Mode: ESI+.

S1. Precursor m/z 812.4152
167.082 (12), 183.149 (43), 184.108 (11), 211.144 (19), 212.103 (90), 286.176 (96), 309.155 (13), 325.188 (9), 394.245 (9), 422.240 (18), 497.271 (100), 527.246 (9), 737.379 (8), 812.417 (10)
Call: Composition C35H58N9O13+; not identified further. Retention time: 4.0 min.
Peak assignments: 167.082 = C8H11N2O2+; 183.149 = C10H19N2O+; 184.108 = C8H14N3O2+; 211.144 = C11H19N2O2+; 212.103 = C9H14N3O3+; 737.379 = C33H53N8O11+ (loss of C2H5NO2); 812.417 = C35H58N9O13+ precursor

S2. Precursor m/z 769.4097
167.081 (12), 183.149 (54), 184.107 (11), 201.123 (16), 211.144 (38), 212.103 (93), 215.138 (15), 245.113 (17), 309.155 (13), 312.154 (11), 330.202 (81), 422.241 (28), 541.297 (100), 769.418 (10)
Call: Likely formula C34H56N8O12 ([M+H]+, ion C34H57N8O12+). Retention time: 4.0 min.
Peak assignments: 167.081 = C8H11N2O2+; 183.149 = C10H19N2O+; 184.107 = C8H14N3O2+; 201.123 = C9H17N2O3+; 211.144 = C11H19N2O2+; 212.103 = C9H14N3O3+; 215.138 = C10H19N2O3+; 245.113 = C10H17N2O5+; 312.154 = C14H22N3O5+; 330.202 = C15H28N3O5+; 422.241 = C20H32N5O5+

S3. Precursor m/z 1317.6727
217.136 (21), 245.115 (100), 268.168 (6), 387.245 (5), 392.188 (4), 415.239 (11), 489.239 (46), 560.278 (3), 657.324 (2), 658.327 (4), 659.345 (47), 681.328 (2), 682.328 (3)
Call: Composition C64H93N12O18+; not identified further. Retention time: 4.0 min.
Peak assignments: 245.115 = C13H15N3O2+•
Possible structures for C32H46N6O9 [2M+H]+ (probability): CC(NC(=O)C(N)C(C)C)C(=O)N1CCCC1C(=O)NC(Cc1ccccc1)C(=O)N1CCCC1C(=O)NC(CCC(=O)O)C(=O)O: 30%; something else: 70%

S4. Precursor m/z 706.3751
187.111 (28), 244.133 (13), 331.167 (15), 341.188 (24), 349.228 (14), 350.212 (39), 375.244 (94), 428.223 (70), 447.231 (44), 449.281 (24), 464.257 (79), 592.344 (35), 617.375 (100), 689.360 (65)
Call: Likely formula C31H53N7O10 ([M+Na]+, ion C31H53N7NaO10+). Class: Carboxylic acids and derivatives. This ion alone may not settle the call. Retention time: 4.0 min.
Peak assignments: 187.111 = C13H15O+; 244.133 = C15H18NO2+; 349.228 = C23H29N2O+; 375.244 = C25H31N2O+; 617.375 = C29H53N4O10+ (loss of C2N3Na)

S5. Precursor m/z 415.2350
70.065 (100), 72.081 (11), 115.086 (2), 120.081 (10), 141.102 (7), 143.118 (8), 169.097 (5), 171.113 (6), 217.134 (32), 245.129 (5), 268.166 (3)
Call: Likely formula C22H30N4O4 ([M+H]+, ion C22H31N4O4+). Class: Carboxylic acids and derivatives. Retention time: 4.0 min.
Peak assignments: 70.065 = C4H8N+; 72.081 = C4H10N+; 120.081 = C8H10N+; 141.102 = C7H13N2O+; 143.118 = C7H15N2O+; 169.097 = C8H13N2O2+; 171.113 = C8H15N2O2+; 217.134 = C13H17N2O+; 245.129 = C14H17N2O2+
Possible structures for C22H30N4O4 [M+H]+ (probability): CC1NC(=O)C(C(C)C)NC(=O)C(Cc2ccccc2)NC(=O)C2CCCN2C1=O (in silico): 6%; CC1NC(=O)C2CCCN2C(=O)C(Cc2ccccc2)NC(=O)C(C(C)C)NC1=O (in silico): 6%; something else: 88%

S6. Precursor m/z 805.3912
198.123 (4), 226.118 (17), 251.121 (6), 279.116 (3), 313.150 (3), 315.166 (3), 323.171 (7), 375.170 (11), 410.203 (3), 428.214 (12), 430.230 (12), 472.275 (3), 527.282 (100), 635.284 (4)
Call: Likely formula C37H56N8O10S ([M+H]+, ion C37H57N8O10S+). Retention time: 4.0 min.
Peak assignments: 226.118 = C10H16N3O3+
Possible structures for C37H56N8O10S [M+H]+ (probability): CSCCC(N)C(=O)NC(Cc1ccccc1)C(=O)N1CCCC1C(=O)N1CCCC1C(=O)NC(CCC(N)=O)C(=O)NC(CO)C(=O)NC(C(=O)O)C(C)C (in silico): 19%; something else: 81%

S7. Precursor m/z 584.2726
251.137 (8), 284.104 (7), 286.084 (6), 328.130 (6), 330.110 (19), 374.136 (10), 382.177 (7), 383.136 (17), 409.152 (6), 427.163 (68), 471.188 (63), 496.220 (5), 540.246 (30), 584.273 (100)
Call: Likely formula C24H43N5O8S ([M+Na]+, ion C24H43N5NaO8S+). Retention time: 4.0 min.
Peak assignments: 251.137 = C11H20N2NaO3+; 328.130 = C12H23N3NaO4S+; 330.110 = C11H21N3NaO5S+; 383.136 = C14H24N4NaO5S+; 409.152 = C16H26N4NaO5S+; 471.188 = C18H32N4NaO7S+; 496.220 = C20H35N5NaO6S+ (loss of C4H8O2); 584.273 = C24H43N5NaO8S+ precursor

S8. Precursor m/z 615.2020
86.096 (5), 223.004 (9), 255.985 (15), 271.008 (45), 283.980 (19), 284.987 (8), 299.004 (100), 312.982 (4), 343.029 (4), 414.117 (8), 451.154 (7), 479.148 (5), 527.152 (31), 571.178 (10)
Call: Unknown. Retention time: 4.0 min.

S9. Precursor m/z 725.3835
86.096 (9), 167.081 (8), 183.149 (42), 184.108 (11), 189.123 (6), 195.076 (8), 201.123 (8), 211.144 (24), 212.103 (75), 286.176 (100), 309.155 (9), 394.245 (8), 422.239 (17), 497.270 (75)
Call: Likely formula C32H52N8O11 ([M+H]+, ion C32H53N8O11+). Retention time: 4.0 min.
Peak assignments: 86.096 = C5H12N+; 167.081 = C8H11N2O2+; 183.149 = C10H19N2O+; 184.108 = C8H14N3O2+; 189.123 = C8H17N2O3+; 195.076 = C9H11N2O3+; 201.123 = C9H17N2O3+; 211.144 = C11H19N2O2+; 212.103 = C9H14N3O3+; 394.245 = C19H32N5O4+

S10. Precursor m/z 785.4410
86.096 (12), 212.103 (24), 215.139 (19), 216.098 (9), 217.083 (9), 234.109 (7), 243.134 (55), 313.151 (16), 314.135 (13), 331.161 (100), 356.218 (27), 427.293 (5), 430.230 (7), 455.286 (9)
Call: Likely formula C35H60N8O12 ([M+H]+, ion C35H61N8O12+). Retention time: 4.1 min.
Peak assignments: 86.096 = C5H12N+; 212.103 = C9H14N3O3+; 215.139 = C10H19N2O3+; 216.098 = C8H14N3O4+; 430.230 = C18H32N5O7+

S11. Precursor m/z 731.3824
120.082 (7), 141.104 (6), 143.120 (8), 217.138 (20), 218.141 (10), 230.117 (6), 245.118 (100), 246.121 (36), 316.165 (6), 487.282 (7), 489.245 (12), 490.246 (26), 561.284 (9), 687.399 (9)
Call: Not annotated. Retention time: 4.1 min.

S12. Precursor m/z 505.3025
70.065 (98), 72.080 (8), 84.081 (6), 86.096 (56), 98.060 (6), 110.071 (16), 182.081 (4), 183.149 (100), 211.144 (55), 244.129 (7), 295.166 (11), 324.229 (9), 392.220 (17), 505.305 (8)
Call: Likely formula C26H40N4O6 ([M+H]+, ion C26H41N4O6+). Class: Polypeptides. Retention time: 4.1 min.
Peak assignments: 70.065 = C4H8N+; 72.080 = C4H10N+; 84.081 = C5H10N+; 86.096 = C5H12N+; 98.060 = C5H8NO+; 110.071 = C5H8N3+; 182.081 = C9H12NO3+; 183.149 = C10H19N2O+; 211.144 = C11H19N2O2+; 244.129 = C10H18N3O4+; 295.166 = C15H23N2O4+; 324.229 = C17H30N3O3+; 505.305 = C26H41N4O6+ precursor

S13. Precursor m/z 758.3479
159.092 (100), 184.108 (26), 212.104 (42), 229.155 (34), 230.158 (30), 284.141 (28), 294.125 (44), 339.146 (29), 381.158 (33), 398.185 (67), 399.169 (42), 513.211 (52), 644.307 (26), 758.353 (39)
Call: Likely formula C34H47N9O11 ([M+H]+, ion C34H48N9O11+). Class: Polypeptides. Retention time: 4.1 min.
Peak assignments: 159.092 = C10H11N2+; 184.108 = C8H14N3O2+; 212.104 = C9H14N3O3+; 229.155 = C11H21N2O3+; 284.141 = C18H20O3+•; 294.125 = C19H18O3+•; 758.353 = C34H48N9O11+ precursor
Possible structures for C34H47N9O11 [M+H]+ (probability): CC(C)C(NC(=O)C(CCC(N)=O)NC(=O)C(CC(=O)O)NC(=O)C(Cc1c[nH]c2ccccc12)NC(=O)C1CCCN1C(=O)C(N)CC(N)=O)C(=O)O (in silico): 22%; something else: 78%

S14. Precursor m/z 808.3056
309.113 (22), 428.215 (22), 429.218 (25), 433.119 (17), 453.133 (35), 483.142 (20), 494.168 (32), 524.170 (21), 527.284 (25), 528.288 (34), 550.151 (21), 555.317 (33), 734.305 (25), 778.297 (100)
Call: No annotation. Retention time: 4.1 min.

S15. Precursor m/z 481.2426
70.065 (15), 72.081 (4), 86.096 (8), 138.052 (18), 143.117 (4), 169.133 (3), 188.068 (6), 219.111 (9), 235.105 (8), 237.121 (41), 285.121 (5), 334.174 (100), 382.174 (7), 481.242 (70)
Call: Likely formula C24H34N4O5 ([M+Na]+, ion C24H34N4NaO5+). Class: Polypeptides. Retention time: 4.2 min.
Peak assignments: 70.065 = C4H8N+; 72.081 = C4H10N+; 86.096 = C5H12N+; 138.052 = C5H9NNaO2+; 188.068 = C9H11NNaO2+; 219.111 = C10H16N2NaO2+; 235.105 = C10H16N2NaO3+; 237.121 = C10H18N2NaO3+; 285.121 = C14H18N2NaO3+; 334.174 = C15H25N3NaO4+; 382.174 = C19H25N3NaO4+ (loss of C5H9NO); 481.242 = C24H34N4NaO5+ precursor
Possible structures for C24H34N4O5 [M+Na]+ (probability): CC(C)C(N)C(=O)N1CCCC1C(=O)N1CCCC1C(=O)NC(Cc1ccccc1)C(=O)O (in silico): 22%; something else: 78%

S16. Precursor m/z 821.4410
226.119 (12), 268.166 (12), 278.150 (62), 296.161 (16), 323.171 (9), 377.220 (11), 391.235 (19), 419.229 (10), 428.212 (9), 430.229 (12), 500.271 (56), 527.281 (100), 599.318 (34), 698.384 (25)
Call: No confident match or formula. Retention time: 4.2 min.

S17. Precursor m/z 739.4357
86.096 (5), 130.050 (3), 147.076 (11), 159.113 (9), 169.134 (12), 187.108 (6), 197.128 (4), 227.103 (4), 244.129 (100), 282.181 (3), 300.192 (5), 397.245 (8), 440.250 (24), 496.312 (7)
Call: Likely formula C34H58N8O10 ([M+H]+, ion C34H59N8O10+). Retention time: 4.2 min.
Peak assignments: 86.096 = C5H12N+; 147.076 = C5H11N2O3+; 159.113 = C7H15N2O2+; 169.134 = C9H17N2O+; 187.108 = C8H15N2O3+; 227.103 = C10H15N2O4+; 244.129 = C10H18N3O4+

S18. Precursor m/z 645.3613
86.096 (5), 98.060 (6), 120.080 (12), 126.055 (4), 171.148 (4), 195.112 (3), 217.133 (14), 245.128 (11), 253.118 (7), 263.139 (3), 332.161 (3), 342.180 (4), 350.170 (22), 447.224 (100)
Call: Likely formula C32H48N6O8 ([M+H]+, ion C32H49N6O8+). Class: Polypeptides. Retention time: 4.2 min.
Peak assignments: 86.096 = C5H12N+; 98.060 = C5H8NO+; 120.080 = C8H10N+; 126.055 = C6H8NO2+; 217.133 = C13H17N2O+; 245.128 = C14H17N2O2+; 253.118 = C12H17N2O4+; 342.180 = C19H24N3O3+; 350.170 = C17H24N3O5+; 447.224 = C22H31N4O6+
Possible structures for C32H48N6O8 [M+H]+ (probability): CC(C)C(N)C(=O)NC(C(=O)N1CCCC1C(=O)N1CCCC1C(=O)NC(Cc1ccccc1)C(=O)NC(CO)C(=O)O)C(C)C (in silico): 9%; CCC(N)C(=O)NC(C(=O)N1CCCC1C(=O)N1CCCC1C(=O)NC(Cc1ccccc1)C(=O)NC(CO)C(=O)O)C(C)CC (in silico): 5%; something else: 86%

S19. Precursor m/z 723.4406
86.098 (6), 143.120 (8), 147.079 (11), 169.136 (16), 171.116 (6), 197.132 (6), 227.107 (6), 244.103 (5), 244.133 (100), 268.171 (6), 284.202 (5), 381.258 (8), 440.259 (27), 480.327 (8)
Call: Likely formula C34H58N8O9 ([M+H]+, ion C34H59N8O9+). Retention time: 4.2 min.
Peak assignments: 147.079 = C8H9N3+•; 197.132 = C15H17+; 227.107 = C15H15O2+; 244.133 = C15H18NO2+; 284.202 = C19H26NO+; 440.259 = C18H38N3O9+

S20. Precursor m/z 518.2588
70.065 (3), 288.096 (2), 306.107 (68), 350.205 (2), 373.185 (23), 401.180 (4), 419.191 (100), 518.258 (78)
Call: Likely formula C23H37N5O7 ([M+Na]+, ion C23H37N5NaO7+). Class: Polypeptides. Retention time: 4.2 min.
Peak assignments: 306.107 = C12H17N3NaO5+; 373.185 = C17H26N4NaO4+; 518.258 = C23H37N5NaO7+ precursor
Possible structures for C23H37N5O7 [M+Na]+ (probability): CCC(C)C(NC(=O)C1CCCN1C(=O)CNC(=O)C1CCC(=O)N1)C(=O)NC(C(=O)O)C(C)C (in silico): 15%; CC(C)CC(NC(=O)C1CCCN1C(=O)CNC(=O)C1CCC(=O)N1)C(=O)NC(C(=O)O)C(C)C (in silico): 7%; something else: 78%

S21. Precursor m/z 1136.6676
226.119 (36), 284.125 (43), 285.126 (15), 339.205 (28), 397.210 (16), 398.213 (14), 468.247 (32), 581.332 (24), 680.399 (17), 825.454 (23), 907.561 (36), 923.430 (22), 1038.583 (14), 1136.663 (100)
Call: Not annotated. Retention time: 4.2 min.

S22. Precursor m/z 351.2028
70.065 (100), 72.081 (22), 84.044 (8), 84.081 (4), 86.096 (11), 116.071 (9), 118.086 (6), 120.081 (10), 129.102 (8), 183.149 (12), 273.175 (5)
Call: Composition C17H27N4O4+; not identified further. Retention time: 4.2 min.
Peak assignments: 70.065 = C4H8N+; 72.081 = C4H10N+; 84.044 = C4H6NO+; 84.081 = C5H10N+; 86.096 = C5H12N+; 116.071 = C5H10NO2+; 118.086 = C5H12NO2+; 120.081 = C8H10N+; 129.102 = C6H13N2O+; 183.149 = C10H19N2O+

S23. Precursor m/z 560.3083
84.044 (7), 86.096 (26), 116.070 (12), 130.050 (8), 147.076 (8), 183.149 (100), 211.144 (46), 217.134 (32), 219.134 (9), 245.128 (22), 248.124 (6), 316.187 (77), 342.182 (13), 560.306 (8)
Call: Likely formula C28H41N5O7 ([M+H]+, ion C28H42N5O7+). Class: Polypeptides. Retention time: 4.3 min.
Peak assignments: 84.044 = C4H6NO+; 86.096 = C5H12N+; 116.070 = C5H10NO2+; 130.050 = C5H8NO3+; 147.076 = C5H11N2O3+; 183.149 = C10H19N2O+; 211.144 = C11H19N2O2+; 217.134 = C13H17N2O+; 219.134 = C9H19N2O4+; 245.128 = C14H17N2O2+; 248.124 = C9H18N3O5+; 316.187 = C14H26N3O5+; 560.306 = C28H42N5O7+ precursor
Possible structures for C28H41N5O7 [M+H]+ (probability): CCC(C)C(NC(=O)C1CCCN1C(=O)C(Cc1ccccc1)NC(=O)C1CCCN1)C(=O)NC(CO)C(=O)O (in silico): 13%; something else: 87%

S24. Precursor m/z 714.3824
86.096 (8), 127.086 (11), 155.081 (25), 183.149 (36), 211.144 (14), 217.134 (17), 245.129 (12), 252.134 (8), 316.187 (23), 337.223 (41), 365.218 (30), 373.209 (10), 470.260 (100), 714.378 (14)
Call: Likely formula C35H51N7O9 ([M+H]+, ion C35H52N7O9+). Retention time: 4.3 min.
Peak assignments: 86.096 = C5H12N+; 127.086 = C6H11N2O+; 155.081 = C7H11N2O2+; 183.149 = C10H19N2O+; 211.144 = C11H19N2O2+; 217.134 = C13H17N2O+; 245.129 = C14H17N2O2+; 252.134 = C12H18N3O3+; 470.260 = C21H36N5O7+; 714.378 = C35H52N7O9+ precursor
Possible structures for C35H51N7O9 [M+H]+ (probability): CCC(C)C(NC(=O)C1CCCN1C(=O)CNC(=O)C1CCCN1C(=O)C(Cc1ccccc1)NC(=O)C1CCCN1)C(=O)NC(CO)C(=O)O (in silico): 13%; something else: 87%

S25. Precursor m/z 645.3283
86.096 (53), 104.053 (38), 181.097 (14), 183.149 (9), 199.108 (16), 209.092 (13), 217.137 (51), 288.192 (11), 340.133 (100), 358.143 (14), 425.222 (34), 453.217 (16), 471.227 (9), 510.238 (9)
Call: Likely formula C28H48N6O9S ([M+H]+, ion C28H49N6O9S+). Class: Polypeptides. Retention time: 4.3 min.
Peak assignments: 86.096 = C5H12N+; 104.053 = C4H10NS+; 181.097 = C9H13N2O2+; 183.149 = C10H19N2O+; 199.108 = C9H15N2O3+; 209.092 = C10H13N2O3+; 217.137 = C10H21N2OS+; 288.192 = C13H26N3O4+; 358.143 = C15H24N3O5S+; 425.222 = C20H33N4O4S+; 471.227 = C21H35N4O6S+; 510.238 = C23H36N5O6S+
Possible structures for C28H48N6O9S [M+H]+ (probability): CCC(C)C(NC(=O)C(CCSC)NC(=O)C1CCCN1C(=O)C(N)CCC(=O)O)C(=O)NCC(=O)NC(C(=O)O)C(C)C: 30%; CSCCC(NC(=O)C1CCCN1C(=O)C(N)CCC(=O)O)C(=O)NC(CC(C)C)C(=O)NCC(=O)NC(C(=O)O)C(C)C (in silico): 6%; something else: 64%

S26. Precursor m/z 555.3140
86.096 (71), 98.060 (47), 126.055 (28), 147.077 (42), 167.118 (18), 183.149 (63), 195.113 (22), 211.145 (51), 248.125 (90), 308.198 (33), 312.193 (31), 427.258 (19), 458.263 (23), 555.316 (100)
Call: Likely formula C25H42N6O8 ([M+H]+, ion C25H43N6O8+). Class: Polypeptides. Retention time: 4.3 min.
Peak assignments: 86.096 = C5H12N+; 98.060 = C5H8NO+; 126.055 = C6H8NO2+; 147.077 = C5H11N2O3+; 167.118 = C9H15N2O+; 183.149 = C10H19N2O+; 195.113 = C10H15N2O2+; 211.145 = C11H19N2O2+; 248.125 = C9H18N3O5+; 308.198 = C16H26N3O3+; 555.316 = C25H43N6O8+ precursor
Possible structures for C25H42N6O8 [M+H]+ (probability): CC(C)CC(NC(=O)C1CCCN1C(=O)C1CCCN1)C(=O)NC(C(=O)NC(CCC(N)=O)C(=O)O)C(C)O (in silico): 9%; CCC(C)C(NC(=O)C1CCCN1C(=O)C1CCCN1)C(=O)NC(C(=O)NC(CCC(N)=O)C(=O)O)C(C)O (in silico): 5%; something else: 86%

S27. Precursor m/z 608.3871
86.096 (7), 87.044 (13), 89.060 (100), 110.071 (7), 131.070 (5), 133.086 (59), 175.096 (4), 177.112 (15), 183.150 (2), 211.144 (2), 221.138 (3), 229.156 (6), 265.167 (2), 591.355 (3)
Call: Composition C26H58NO14+; not identified further. Class: Organooxygen compounds. Retention time: 4.3 min.
Peak assignments: 87.044 = C4H7O2+; 89.060 = C4H9O2+; 131.070 = C6H11O3+; 133.086 = C6H13O3+; 177.112 = C8H17O4+

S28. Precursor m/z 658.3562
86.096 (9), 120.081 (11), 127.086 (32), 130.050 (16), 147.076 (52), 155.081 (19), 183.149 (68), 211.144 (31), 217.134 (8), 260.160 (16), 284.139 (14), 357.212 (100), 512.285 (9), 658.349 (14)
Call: Likely formula C32H47N7O8 ([M+H]+, ion C32H48N7O8+). Class: Polypeptides. Retention time: 4.4 min.
Peak assignments: 86.096 = C5H12N+; 120.081 = C8H10N+; 127.086 = C6H11N2O+; 130.050 = C5H8NO3+; 147.076 = C5H11N2O3+; 155.081 = C7H11N2O2+; 183.149 = C10H19N2O+; 211.144 = C11H19N2O2+; 217.134 = C13H17N2O+; 260.160 = C11H22N3O4+; 284.139 = C16H18N3O2+; 357.212 = C16H29N4O5+; 512.285 = C27H38N5O5+; 658.349 = C32H48N7O8+ precursor

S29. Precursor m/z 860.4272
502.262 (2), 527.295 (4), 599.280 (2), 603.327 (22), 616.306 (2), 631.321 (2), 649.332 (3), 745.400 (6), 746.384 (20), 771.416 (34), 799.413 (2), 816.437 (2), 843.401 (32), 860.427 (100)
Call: Likely formula C41H59N9O10 ([M+Na]+, ion C41H59N9NaO10+). Class: Peptidomimetics. Retention time: 4.4 min.
Peak assignments: 799.413 = C40H56N8NaO8+ (loss of CH3NO2); 816.437 = C40H59N9NaO8+ (loss of CO2); 843.401 = C41H56N8NaO10+ (loss of NH3); 860.427 = C41H59N9NaO10+ precursor
Possible structures for C41H59N9O10 [M+Na]+ (probability): CCC(C)C(NC(=O)C1CCCN1C(=O)CNC(=O)C1CCCN1C(=O)C(Cc1ccccc1)NC(=O)C1CCCN1)C(=O)N1CCCC1C(=O)NC(CC(N)=O)C(=O)O: 22%; CC(C)CC(NC(=O)C1CCCN1C(=O)CNC(=O)C1CCCN1C(=O)C(Cc1ccccc1)NC(=O)C1CCCN1)C(=O)N1CCCC1C(=O)NC(CC(N)=O)C(=O)O (in silico): 9%; something else: 69%

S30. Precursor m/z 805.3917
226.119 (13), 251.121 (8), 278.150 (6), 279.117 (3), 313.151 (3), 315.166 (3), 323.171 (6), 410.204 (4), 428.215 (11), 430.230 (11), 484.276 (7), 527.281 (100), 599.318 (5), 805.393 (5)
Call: Likely formula C37H56N8O10S ([M+H]+, ion C37H57N8O10S+). Retention time: 4.4 min.
Peak assignments: 226.119 = C10H16N3O3+; 278.150 = C14H20N3O3+; 410.204 = C18H28N5O6+; 805.393 = C37H57N8O10S+ precursor
Possible structures for C37H56N8O10S [M+H]+ (probability): CSCCC(N)C(=O)NC(Cc1ccccc1)C(=O)N1CCCC1C(=O)N1CCCC1C(=O)NC(CCC(N)=O)C(=O)NC(CO)C(=O)NC(C(=O)O)C(C)C (in silico): 19%; something else: 81%

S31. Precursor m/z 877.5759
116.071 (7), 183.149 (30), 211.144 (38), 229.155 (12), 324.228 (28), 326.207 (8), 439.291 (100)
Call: Composition C44H77N8O10+; not identified further. Class: Polypeptides. Retention time: 4.5 min.
Peak assignments: 116.071 = C5H10NO2+; 183.149 = C10H19N2O+; 211.144 = C11H19N2O2+; 229.155 = C11H21N2O3+; 324.228 = C17H30N3O3+

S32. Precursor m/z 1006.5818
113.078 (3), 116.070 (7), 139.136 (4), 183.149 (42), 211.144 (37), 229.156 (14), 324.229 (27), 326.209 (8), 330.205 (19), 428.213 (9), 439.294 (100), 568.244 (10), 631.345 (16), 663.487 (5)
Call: Unknown. Retention time: 4.5 min.

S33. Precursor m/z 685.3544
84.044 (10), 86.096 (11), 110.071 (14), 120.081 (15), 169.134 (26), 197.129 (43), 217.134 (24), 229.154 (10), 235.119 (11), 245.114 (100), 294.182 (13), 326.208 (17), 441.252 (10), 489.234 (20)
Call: Likely formula C34H48N6O9 ([M+H]+, ion C34H49N6O9+). Retention time: 4.5 min.
Peak assignments: 84.044 = C4H6NO+; 86.096 = C5H12N+; 110.071 = C5H8N3+; 120.081 = C8H10N+; 169.134 = C9H17N2O+; 197.129 = C10H17N2O2+; 217.134 = C13H17N2O+; 229.154 = C11H21N2O3+; 235.119 = C11H15N4O2+; 245.114 = C11H13N6O+; 294.182 = C17H26O4+•; 489.234 = C24H33N4O7+

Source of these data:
Organism or sample type: Escherichia coli
Instrument: Orbitrap ID-X
Sample metadata: extract: methanol pellet extraction; method: Orbitrap ID-X LC-MS/MS; medium: LB
Title: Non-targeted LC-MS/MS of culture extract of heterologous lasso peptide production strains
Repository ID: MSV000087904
